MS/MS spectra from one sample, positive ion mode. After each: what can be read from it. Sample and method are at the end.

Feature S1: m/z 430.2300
{"Mz": [302.1706,260.1240,242.1131,189.1233,189.0871,171.0764,155.0816,147.0764,143.1179,143.0815,132.1019,129.0660,127.0865,101.0710,86.0965,86.0601], "rel_int": [99,56,2,10,5,60,2,3,8,32,3,2,3,4,7,100], "label": ["C13H24N3O5+ (C5H8N2O2 lost)","C10H18N3O5+ (C8H14N2O2 lost)","","C8H17N2O3+","C7H13N2O4+","C7H11N2O3+","","","C7H15N2O+","C6H11N2O2+","","","","C4H9N2O+","C5H12N+","C4H8NO+"]}
Annotation: Likely formula C18H31N5O7 ([M+H]+, ion C18H32N5O7+). Likely class: Carboxylic acids and derivatives. RT = 1.5 min

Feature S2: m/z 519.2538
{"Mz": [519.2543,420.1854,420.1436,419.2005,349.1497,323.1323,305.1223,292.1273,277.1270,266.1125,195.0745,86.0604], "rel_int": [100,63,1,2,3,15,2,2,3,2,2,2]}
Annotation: Not annotated. RT = 1.5 min

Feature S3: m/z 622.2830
{"Mz": [622.2850,604.2707,454.2295,436.1822,418.1725,408.1874,379.1618,357.1772,333.1557,278.1138,268.1293,266.1133,250.1187,244.1290,211.1079,187.1078,183.0769,171.0765,165.1023,155.0815,127.0869,86.0602], "rel_int": [22,3,45,29,5,29,24,26,26,5,5,19,4,7,10,100,5,6,38,6,4,3], "label": ["C27H40N7O10+ precursor","","C20H32N5O7+ (C7H8N2O3 lost)","C19H26N5O7+ (C8H14N2O3 lost)","","","C17H23N4O6+","","","C13H16N3O4+","C12H18N3O4+","C12H16N3O4+","C12H16N3O3+","C10H18N3O4+","C10H15N2O3+","C8H15N2O3+","C8H11N2O3+","C7H11N2O3+","C9H13N2O+","C7H11N2O2+","",""]}
Annotation: Likely formula C27H39N7O10 ([M+H]+, ion C27H40N7O10+). RT = 1.4 min.
Structure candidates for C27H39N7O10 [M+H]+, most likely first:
- CC(NC(=O)C1CCCN1C(=O)CNC(=O)C1CC(O)CN1C(=O)C1CCCN1C(=O)CNC(=O)C1CCC(=O)N1)C(=O)O (in silico): 0.15
- not listed: 0.85

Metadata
Sample origin: Bacillus amyloliquefaciens
MS platform: Q Exactive
Sample: treatment: monoculture; time: 48 h; strain: FZB42; medium: King's B agar
Dataset: PCL1606-amyloliquefaciens defin
Tags: bacterial interactions
Accession: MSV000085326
